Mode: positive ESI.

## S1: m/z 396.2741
83.0861;7 C6H11+
91.0548;6 C7H7+
105.0703;5 C8H9+
117.0549;100 C5H9O3+
119.0494;21 C8H7O+
119.0857;15 C9H11+
121.0650;6 C8H9O+
125.1327;4 C9H17+
133.0649;8 C9H9O+
135.0805;12 C9H11O+
147.0805;41 C10H11O+
149.0961;17 C10H13O+
161.0811;6 C7H13O4+
161.0962;23 C11H13O+
163.0755;5 C10H11O2+
163.1118;23 C11H15O+
175.1118;7 C12H15O+
177.0911;7 C11H13O2+
191.1066;23 C12H15O2+
205.1223;9 C13H17O2+
245.1899;5 C17H25O+
281.1383;5 C15H21O5+
Interpretation: Likely formula C22H34O5 ([M+NH4]+, ion C22H38NO5+). Retention 10.8 min.

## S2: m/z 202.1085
79.0298;11 C4H3N2+
93.0452;11 C5H5N2+
120.0558;21 C6H6N3+ loss of C4H6N2
121.0636;7
134.0713;8 C7H8N3+ loss of C3H4N2
161.0822;100 C8H9N4+ loss of C2H3N
162.0902;5
175.0979;5 C9H11N4+ loss of HCN
179.0928;18
202.1086;36 C10H12N5+ (precursor)
Interpretation: Ion formula C10H12N5+; adduct and structure open. Retention 11.9 min.

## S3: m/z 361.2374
81.0705;54 C6H9+
93.0704;48 C7H9+
95.0861;86 C7H11+
105.0702;40 C8H9+
107.0859;65 C8H11+
109.1016;60 C8H13+
119.0857;65 C9H11+
121.1014;52 C9H13+
129.0184;81 C5H5O4+
133.1012;54 C10H13+
135.1170;48 C10H15+
145.1013;50 C11H13+
147.1169;46 C11H15+
159.1168;47 C12H15+
171.1167;44 C13H15+
173.1326;43 C13H17+
283.2061;54 C20H27O+ loss of C2H6O3
301.2168;70 C20H29O2+ loss of C2H4O2
311.2009;77 C21H27O2+ loss of CH6O2
329.1743;69
329.2117;100 C21H29O3+ loss of CH4O
361.2364;87 C22H33O4+ (precursor)
Interpretation: Ion formula C22H33O4+; adduct and structure open. Retention 10.7 min.

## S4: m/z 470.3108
81.0705;4 C6H9+
85.1018;38 C6H13+
89.0603;10
95.0861;5 C7H11+
109.1015;5 C8H13+
117.0549;100 C5H9O3+
119.0857;6 C9H11+
133.0649;11 C9H9O+
145.0860;7 C7H13O3+
147.0805;35 C10H11O+
175.1120;6 C12H15O+
193.0860;22 C11H13O3+
237.1120;18 C13H17O4+
303.2318;4
319.2269;42 C20H31O3+
363.2531;10 C22H35O4+
Interpretation: Likely formula C25H40O7 ([M+NH4]+, ion C25H44NO7+). Retention 10.8 min.

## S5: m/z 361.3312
81.0706;5 C6H9+
85.1019;13 C6H13+
89.0603;100
91.0548;4 C7H7+
95.0862;10 C7H11+
105.0704;4 C8H9+
107.0710;4 C4H11O3+
107.0861;8 C8H11+
109.1015;7 C8H13+
133.0862;22
133.1014;6 C10H13+
135.1175;4 C10H15+
145.1017;5
151.0965;36 C6H15O4+
159.1171;4
175.1486;4 C13H19+
329.2484;6
343.2633;6
Interpretation: Likely formula C21H44O4 ([M+H]+, ion C21H45O4+). Likely class: Organooxygen compounds. Retention 11.6 min.
Structure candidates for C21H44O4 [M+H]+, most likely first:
  2-[2-(2-pentadecoxyethoxy)ethoxy]ethanol, CCCCCCCCCCCCCCCOCCOCCOCCO 0.47
  other 0.53

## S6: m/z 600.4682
85.1018;15 C6H13+
87.0447;8 C4H7O2+
89.0603;100 C4H9O2+
97.1017;5 C7H13+
117.0913;8 C6H13O2+
133.0861;52 C6H13O3+
145.0860;12 C7H13O3+
177.1123;17 C8H17O4+
257.2476;6 C16H33O2+
583.4425;5 C30H63O10+ loss of NH3
Interpretation: Likely formula C30H62O10 ([M+NH4]+, ion C30H66NO10+). Retention 10.8 min.
Structure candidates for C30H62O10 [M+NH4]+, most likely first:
  CCCCCCCCCCOCC(C)OCC(C)OCCOCCOCCOCCOCCOCCOCCO 0.51
  Polidocanol, CCCCCCCCCCCCOCCOCCOCCOCCOCCOCCOCCOCCOCCO 0.03
  other 0.46

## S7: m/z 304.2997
91.0548;47 C7H7+
212.2373;26 C14H30N+ loss of C7H8
304.2999;100 C21H38N+ (precursor)
Interpretation: Ion formula C21H38N+; adduct and structure open. Likely class: Benzene and substituted derivatives. Retention 11.1 min.

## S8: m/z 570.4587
85.1018;17 C6H13+
87.0447;4 C4H7O2+
87.0810;5 C5H11O+
89.0602;100 C4H9O2+
97.1017;4 C7H13+
117.0911;5 C6H13O2+
133.0860;47 C6H13O3+
145.0862;7 C7H13O3+
173.1178;4
177.1124;13 C8H17O4+
271.2627;5
371.2262;5
553.4336;5 C29H61O9+ loss of NH3
Interpretation: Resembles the [M+NH4]+ spectrum of Polidocanol (CCCCCCCCCCCCOCCOCCOCCOCCOCCOCCOCCOCCOCCO, m/z 600.4681); the precursor differs by -CH2O. Likely C29H60O9, observed as [M+NH4]+. The link is tentative. Retention 11.0 min.

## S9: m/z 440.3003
83.0862;9 C6H11+
87.0446;6 C4H7O2+
95.0860;7 C7H11+
109.1015;6 C8H13+
117.0549;100 C5H9O3+
119.0494;12 C8H7O+
119.0857;8 C9H11+
121.0650;6 C8H9O+
121.1015;6 C9H13+
133.0649;6 C9H9O+
135.0807;7 C9H11O+
145.0861;17 C7H13O3+
147.0805;17 C10H11O+
149.0961;9 C10H13O+
161.0963;16 C11H13O+
163.1118;12 C11H15O+
175.1120;7 C12H15O+
191.1067;15 C12H15O2+
205.1225;9 C13H17O2+
289.2158;6
299.2005;6
373.2364;6
Interpretation: Likely formula C24H38O6 ([M+NH4]+, ion C24H42NO6+). Retention 10.8 min.

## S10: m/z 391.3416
85.1018;17 C6H13+
89.0603;100
107.0707;6 C4H11O3+
133.0861;36
149.0235;13
151.0966;6 C6H15O4+
177.1124;4
195.1229;19 C8H19O5+
391.3436;5 C22H47O5+ (precursor)
Interpretation: Ion formula C22H47O5+; adduct and structure open. Retention 11.2 min.

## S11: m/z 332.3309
91.0547;52 C7H7+
240.2684;30 C16H34N+ loss of C7H8
332.3311;100 C23H42N+ (precursor)
Interpretation: [M]+ of C23H42N: Benzyl-dimethyl-tetradecylammonium, CCCCCCCCCCCCCC[N+](C)(C)Cc1ccccc1, or an isomer much like it. Retention 11.0 min.
Structure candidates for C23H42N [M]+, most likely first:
  Benzyl-dimethyl-tetradecylammonium, CCCCCCCCCCCCCC[N+](C)(C)Cc1ccccc1 0.99
  other 0.01

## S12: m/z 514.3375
85.1018;6 C6H13+
117.0549;100 C5H9O3+
145.0860;5 C7H13O3+
147.0805;10 C10H11O+
161.0809;13 C7H13O4+
237.1118;5
363.2533;4 C22H35O4+
Interpretation: Likely formula C27H44O8 ([M+NH4]+, ion C27H48NO8+). Retention 10.9 min.

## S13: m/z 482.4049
83.0860;5 C6H11+
85.1018;28 C6H13+
87.0444;5 C4H7O2+
89.0603;100
95.0860;8 C7H11+
99.1173;5 C7H15+
107.0859;8 C8H11+
109.1018;6 C8H13+
111.1173;5 C8H15+
115.0756;9 C6H11O2+
117.0549;7 C5H9O3+
117.0914;5 C6H13O2+
121.1014;5 C9H13+
133.0861;56
145.0861;32 C7H13O3+
149.1324;5 C11H17+
171.1170;6 C13H15+
177.1126;15
189.1274;5 C13H17O+
283.1750;20
401.2679;5
465.3781;13
Interpretation: Likely formula C25H52O7 ([M+NH4]+, ion C25H56NO7+). Likely class: Organooxygen compounds. Retention 10.9 min.
Structure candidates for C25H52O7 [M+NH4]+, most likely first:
  CCCCCCCCCCCCCOCCOCCOCCOCCOCCOCCO 0.30
  CC(C)CCCCCCCCCCOCCOCCOCCOCCOCCOCCO 0.09
  other 0.61

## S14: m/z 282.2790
81.0705;34 C6H9+
83.0861;55 C6H11+
93.0704;17 C7H9+
95.0860;37 C7H11+
97.0652;18 C6H9O+
97.1016;54 C7H13+
100.0761;19 C5H10NO+
107.0859;18 C8H11+
109.1015;22 C8H13+
111.0808;18 C7H11O+
111.1172;26 C8H15+
114.0916;21 C6H12NO+
121.1014;27 C9H13+
123.1171;11 C9H15+
125.0962;11 C8H13O+
128.1071;12 C7H14NO+
135.1169;32 C10H15+
149.1325;26 C11H17+
163.1480;14
247.2419;44 C18H31+ loss of H2O + NH3
265.2526;35 C18H33O+ loss of NH3
282.2790;100 C18H36NO+ (precursor)
Interpretation: Ion formula C18H36NO+; adduct and structure open. Likely class: Fatty Acyls. May be an in-source fragment. Retention 11.4 min.

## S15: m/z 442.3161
85.1018;7 C6H13+
87.0446;6 C4H7O2+
117.0549;100 C5H9O3+
121.0650;14 C8H9O+
135.0805;5 C9H11O+
165.0910;12 C10H13O2+
299.1489;11 C15H23O6+
Interpretation: Likely formula C24H40O6 ([M+NH4]+, ion C24H44NO6+). Likely class: Phenol ethers. Retention 11.0 min.
Structure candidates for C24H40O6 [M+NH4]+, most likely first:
  CCCCCCCCCc1ccc(OCCOCCOCCOCC(=O)OC)cc1 0.43
  CCCCCCC(C)(C)c1ccc(OCCOCCOCCOCC(=O)OC)cc1 (in silico) 0.04
  other 0.53

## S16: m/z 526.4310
85.1018;17 C6H13+
87.0447;4 C4H7O2+
89.0603;100
97.1016;5 C7H13+
117.0913;5 C6H13O2+
133.0860;56
177.1122;14
271.2642;5 C17H35O2+
315.2896;5
327.2018;8 C14H31O8+
509.4057;11 C27H57O8+ loss of NH3
Interpretation: Likely formula C27H56O8 ([M+NH4]+, ion C27H60NO8+). Likely class: Organooxygen compounds. Retention 11.0 min.
Structure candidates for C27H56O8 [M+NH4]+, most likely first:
  CCCCCCCCCCCCCOCCOCCOCCOCCOCCOCCOCCO 0.19
  CCCCCCCCCCCC(C)OCCOCCOCCOCCOCCOCCOCCO (in silico) 0.10
  other 0.71

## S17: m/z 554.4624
81.0704;5 C6H9+
85.1017;16 C6H13+
87.0444;4 C4H7O2+
89.0603;100
95.0859;6 C7H11+
97.1018;5 C7H13+
117.0912;4 C6H13O2+
121.1017;4 C9H13+
133.0861;53
177.1124;10
327.2029;6 C14H31O8+
537.4370;5 C29H61O8+ loss of NH3
Interpretation: Likely formula C29H60O8 ([M+NH4]+, ion C29H64NO8+). Likely class: Organooxygen compounds. Retention 11.5 min.
Structure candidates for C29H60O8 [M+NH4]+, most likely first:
  CCCCCCCCCCCCCCCOCCOCCOCCOCCOCCOCCOCCO 0.48
  other 0.52

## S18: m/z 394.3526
83.0862;4 C6H11+
85.1018;46 C6H13+
89.0603;100
95.0862;5 C7H11+
103.0758;5 C5H11O2+
107.0708;5 C4H11O3+
117.0550;17 C5H9O3+
133.0860;54
151.0965;10 C6H15O4+
177.1121;9
195.1228;79 C8H19O5+
327.2332;4
345.2436;5
377.3263;39 C21H45O5+ loss of NH3
394.3477;19
Interpretation: Likely formula C21H44O5 ([M+NH4]+, ion C21H48NO5+). Retention 11.0 min.
Structure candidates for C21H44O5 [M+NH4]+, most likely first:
  2-[2-[2-(2-tridecoxyethoxy)ethoxy]ethoxy]ethanol, CCCCCCCCCCCCCOCCOCCOCCOCCO 0.39
  2-[2-[2-[2-(11-methyldodecoxy)ethoxy]ethoxy]ethoxy]ethanol, CC(C)CCCCCCCCCCOCCOCCOCCOCCO 0.11
  CCCCCCCCCC(C)CCOCCOCCOCCOCCO (in silico) 0.03
  other 0.47

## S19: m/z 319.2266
81.0705;27 C6H9+
89.0603;37
93.0704;21 C7H9+
95.0860;36 C7H11+
107.0859;31 C8H11+
109.1015;32 C8H13+
117.0549;33 C5H9O3+
119.0858;27 C9H11+
121.1014;26 C9H13+
123.1170;20 C9H15+
133.1013;28 C10H13+
145.1014;21 C11H13+
147.1169;22 C11H15+
159.1169;20 C12H15+
227.1790;20
241.1949;34 C18H25+ loss of C2H6O3
245.1899;23 C17H25O+ loss of C3H6O2
259.1701;20 C17H23O2+ loss of C3H8O
259.2058;48 C18H27O+ loss of C2H4O2
269.1903;31 C19H25O+ loss of CH6O2
287.2007;100 C19H27O2+ loss of CH4O
301.2163;27 C20H29O2+ loss of H2O
Interpretation: Ion formula C20H31O3+; adduct and structure open. Retention 10.7 min.

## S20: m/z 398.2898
85.1018;10 C6H13+
117.0549;100 C5H9O3+
121.0650;8 C8H9O+
133.0650;8 C9H9O+
135.0805;6 C9H11O+
149.0962;13 C10H13O+
177.0910;10 C11H13O2+
255.1227;27 C13H19O5+
Interpretation: Likely formula C22H36O5 ([M+NH4]+, ion C22H40NO5+). Likely class: Phenol ethers. Retention 11.0 min.

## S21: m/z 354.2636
85.1018;35 C6H13+
117.0549;100 C5H9O3+
121.0650;10 C8H9O+
145.0861;10 C7H13O3+
151.0755;23 C9H11O2+
211.0966;42 C11H15O4+
Interpretation: Ion formula C20H36NO4+; adduct and structure open. Retention 10.9 min.

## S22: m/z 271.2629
81.0706;17 C6H9+
83.0862;19 C6H11+
89.0603;9
93.0703;11 C7H9+
95.0860;11 C7H11+
97.0654;11 C6H9O+
97.1015;13 C7H13+
103.0758;34 C5H11O2+
107.0861;11 C8H11+
109.1015;13 C8H13+
117.0914;18 C6H13O2+
119.0856;10
121.1016;13 C9H13+
133.1012;9
135.0804;8
135.1166;15 C10H15+
149.1324;9 C11H17+
179.0705;7
179.1064;8
193.0861;8
193.1223;8
271.2635;100 C17H35O2+ (precursor)
Interpretation: Likely formula C17H34O2 ([M+H]+, ion C17H35O2+). Retention 12.0 min.

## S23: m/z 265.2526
81.0705;77 C6H9+
83.0861;43 C6H11+
93.0704;31 C7H9+
95.0860;99 C7H11+
97.1017;43 C7H13+
107.0858;38 C8H11+
109.1016;54 C8H13+
121.1016;55 C9H13+
123.1175;30 C9H15+
135.1168;53 C10H15+
137.1329;29 C10H17+
145.1010;27
149.1326;36 C11H17+
159.1171;24
173.1322;25
191.1794;81 C14H23+ loss of C4H10O
205.1217;26
215.1791;26
233.1541;28
233.1902;32
247.2417;41
265.2531;100 C18H33O+ (precursor)
Interpretation: Ion formula C18H33O+; adduct and structure open. Retention 11.2 min.

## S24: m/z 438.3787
85.1018;16 C6H13+
89.0603;100
133.0861;55
151.0966;5 C6H15O4+
177.1123;10
239.1489;23 C10H23O6+
271.2628;4
421.3523;22
Interpretation: Likely formula C23H48O6 ([M+NH4]+, ion C23H52NO6+). Likely class: Organooxygen compounds. Retention 11.1 min.
Structure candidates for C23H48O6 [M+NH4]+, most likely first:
  2-[2-[2-[2-(2-tridecoxyethoxy)ethoxy]ethoxy]ethoxy]ethanol, CCCCCCCCCCCCCOCCOCCOCCOCCOCCO 0.30
  other 0.70

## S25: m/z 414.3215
84.0450;40 C4H6NO+
95.0861;9 C7H11+
98.0605;28 C5H8NO+
109.1019;5 C8H13+
116.0710;56 C5H10NO2+
144.0656;100 C6H10NO3+
158.0813;29 C7H12NO3+
159.0651;10 C7H11O4+
176.0919;75 C7H14NO4+
Interpretation: Likely formula C23H43NO5 ([M+H]+, ion C23H44NO5+). Likely class: Carboxylic acids and derivatives. Retention 11.2 min.
Structure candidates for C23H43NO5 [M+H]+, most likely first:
  dimethyl 2-(hexadecanoylamino)pentanedioate, CCCCCCCCCCCCCCCC(=O)NC(CCC(=O)OC)C(=O)OC 0.30
  other 0.70

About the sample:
Source given for the study: environmental samples
MS platform: Q Exactive
Preparation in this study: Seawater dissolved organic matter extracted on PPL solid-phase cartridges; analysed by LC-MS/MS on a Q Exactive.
Extract: PPL solid phase extraction
Setting: coastal survey (MBHUI)
Material: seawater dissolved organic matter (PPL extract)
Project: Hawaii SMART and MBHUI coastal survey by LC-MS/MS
Tags: DOM, Hawaii, Non-targeted LC-MS/MS
